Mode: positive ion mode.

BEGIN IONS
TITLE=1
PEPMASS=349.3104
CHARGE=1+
55.0549 12 C4H7+
57.0703 48 C4H9+
67.0546 51 C5H7+
69.0703 30 C5H9+
71.0494 6 C4H7O+
71.0857 11 C5H11+
79.0544 9 C6H7+
81.0701 80 C6H9+
82.9450 8
83.0854 12 C6H11+
85.0650 13 C5H9O+
91.0542 11 C7H7+
93.0701 11 C7H9+
95.0856 100 C7H11+
97.0647 7 C6H9O+
97.1015 9 C7H13+
107.0857 12 C8H11+
109.1012 35 C8H13+
111.0808 8 C7H11O+
119.0856 8 C9H11+
121.1014 39 C9H13+
123.1172 12 C9H15+
127.1118 33 C8H15O+
135.1172 14 C10H15+
147.1171 10 C11H15+
163.1484 6 C12H19+
331.3018 23
349.3105 68 precursor
END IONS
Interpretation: Composition C23H41O2+; not identified further. Retention time: 1.9 min.

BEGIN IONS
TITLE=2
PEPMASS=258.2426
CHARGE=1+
57.0704 23 C4H9+
58.0657 20 C3H8N+
62.0605 5 C2H8NO+
66.0104 4
71.0859 6 C5H11+
72.0445 8 C3H6NO+
80.9482 26
82.9452 4
85.1014 7 C6H13+
131.9742 6
136.8935 5
164.9297 5
172.9195 5
212.2376 6 C14H30N+ loss of CH2O2
230.2483 100 C14H32NO+ loss of CO
240.2321 27 C15H30NO+ loss of H2O
258.2422 66 precursor
END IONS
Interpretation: C15H32NO2+; most likely C15H31NO2 as [M+H]+. No structure assigned. Retention time: 2.2 min.
Structure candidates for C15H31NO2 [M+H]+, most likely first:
- CCCCCCCCCCCCN(C=O)CCO (in silico) (20%)
- other (80%)

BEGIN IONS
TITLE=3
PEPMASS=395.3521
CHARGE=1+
55.0548 11 C4H7+
57.0704 44 C4H9+
59.0496 7 C3H7O+
67.0546 50 C5H7+
69.0703 15 C5H9+
71.0858 46 C5H11+
72.9581 6
78.9456 7
79.0547 7 C6H7+
80.9481 14
81.0700 90 C6H9+
83.0858 28 C6H11+
85.0649 8 C5H9O+
85.1014 28 C6H13+
89.0598 57
93.0702 14 C7H9+
95.0856 100 C7H11+
105.0698 9 C8H9+
107.0859 8 C8H11+
109.1012 43 C8H13+
119.0855 8 C9H11+
121.1012 37 C9H13+
123.1169 11 C9H15+
133.0861 41
135.1169 34 C10H15+
324.2769 7
359.3293 11 C25H43O+ loss of 2 H2O
377.3429 52 C25H45O2+ loss of H2O
END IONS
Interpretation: Composition C25H47O3+; not identified further. Retention time: 2.1 min.

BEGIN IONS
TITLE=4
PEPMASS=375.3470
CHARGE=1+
55.0547 21 C4H7+
57.0340 10 C3H5O+
57.0704 87 C4H9+
67.0545 44 C5H7+
69.0702 37 C5H9+
71.0860 40 C5H11+
77.0178 5
80.9482 34
81.0700 87 C6H9+
82.9452 7
83.0857 45 C6H11+
85.1014 30 C6H13+
95.0855 100 C7H11+
97.0649 6 C6H9O+
97.1013 37 C7H13+
107.0856 6 C8H11+
109.1012 47 C8H13+
111.1172 20 C8H15+
121.1012 33 C9H13+
123.1167 31 C9H15+
127.1117 26 C8H15O+
135.1166 10 C10H15+
137.1327 9 C10H17+
149.1328 9 C11H17+
154.9768 6
155.1439 21 C10H19O+
169.1588 8 C11H21O+
181.1548 6
288.3596 6
303.3057 25 C22H39+ loss of H8O4
317.0599 7
321.3154 21 C22H41O+ loss of 3 H2O
END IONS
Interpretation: C22H47O4+; most likely C22H46O4 as [M+H]+. No structure assigned. Class: Fatty Acyls. Retention time: 2.3 min.

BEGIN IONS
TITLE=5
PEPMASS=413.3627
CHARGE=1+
67.0547 11 C5H7+
69.0703 8 C5H9+
71.0859 8 C5H11+
76.9612 4
79.9311 4
80.9481 4
81.0701 30 C6H9+
83.0858 6 C6H11+
87.0443 7 C4H7O2+
95.0855 25 C7H11+
97.1012 4 C7H13+
109.1012 8 C8H13+
115.0754 100 C6H11O2+
121.1011 10 C9H13+
206.8069 5
220.7748 5
366.8720 5
377.3425 9 C25H45O2+ loss of 2 H2O
END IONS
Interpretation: C25H49O4+; most likely C25H48O4 as [M+H]+. No structure assigned. Retention time: 2.2 min.

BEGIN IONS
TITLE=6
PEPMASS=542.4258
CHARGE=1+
57.0704 13 C4H9+
64.9780 4
71.0860 5 C5H11+
72.0373 4
73.0652 4 C4H9O+
80.9484 18
85.1016 17 C6H13+
89.0597 100 C4H9O2+
99.1178 6 C7H15+
133.0861 42 C6H13O3+
177.1129 18 C8H17O4+
196.7930 4
260.8351 5
271.9062 4
371.2302 5
END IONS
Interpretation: C27H60NO9+; most likely C27H56O9 as [M+NH4]+. No structure assigned. Class: Organooxygen compounds. Retention time: 5.3 min.
Structure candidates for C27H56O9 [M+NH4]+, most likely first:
- CCCCCCCCCCCOCCOCCOCCOCCOCCOCCOCCOCCO (18%)
- CCCCCCCCCC(C)OCCOCCOCCOCCOCCOCCOCCOCCO (in silico) (10%)
- CCCCCCCCC(CC)OCCOCCOCCOCCOCCOCCOCCOCCO (in silico) (4%)
- other (68%)

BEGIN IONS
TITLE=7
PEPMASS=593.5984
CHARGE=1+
64.8967 2
85.1011 2
136.8661 2
138.1668 2
146.9274 2
163.0312 3
309.3256 31 C20H41N2+
310.3094 100 C20H40NO+
311.3133 6
327.3375 25 C20H43N2O+
331.3474 3
334.1637 3
497.8864 3
593.6000 4 precursor
END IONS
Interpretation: C38H77N2O2+; most likely C38H76N2O2 as [M+H]+. No structure assigned. Class: Fatty Acyls. Retention time: 9.7 min.
Structure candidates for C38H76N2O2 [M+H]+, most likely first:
- CCCCCCCCCCCCCCCCCC(=O)NCCNC(=O)CCCCCCCCCCCCCCCCC (62%)
- other (38%)

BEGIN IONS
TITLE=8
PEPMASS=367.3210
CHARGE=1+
55.0548 10
57.0341 20
57.0704 49
67.0546 42 C5H7+
69.0703 23
71.0859 10
79.0545 20 C6H7+
80.9478 5
81.0701 94 C6H9+
83.0859 19 C6H11+
85.0650 17 C5H9O+
91.0543 5 C7H7+
93.0699 26 C7H9+
95.0856 100 C7H11+
97.0647 9 C6H9O+
97.1012 8 C7H13+
105.0701 8 C8H9+
107.0858 25 C8H11+
109.1013 29 C8H13+
111.0806 5 C7H11O+
119.0852 7 C9H11+
121.1012 31 C9H13+
123.1167 9 C9H15+
127.1121 16
133.1010 8 C10H13+
135.1166 16 C10H15+
137.1323 6 C10H17+
147.1167 8 C11H15+
149.1323 7 C11H17+
155.1431 5 C10H19O+
161.1326 7 C12H17+
165.1641 5
169.1587 7 C11H21O+
331.3000 24 C23H39O+ loss of 2 H2O
349.3105 58 C23H41O2+ loss of H2O
350.3161 5
END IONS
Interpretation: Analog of FA 20:2; mass difference +58.0419, +C3H6O. So [M+H]+ of C23H42O3. The link is tentative. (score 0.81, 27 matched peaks). Retention time: 1.9 min.

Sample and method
Instrument: Q Exactive
This injection: run type: blank; method: C18 reversed-phase UHPLC, Q Exactive, positive mode
Data set: EMP 500 Metabolomics
MassIVE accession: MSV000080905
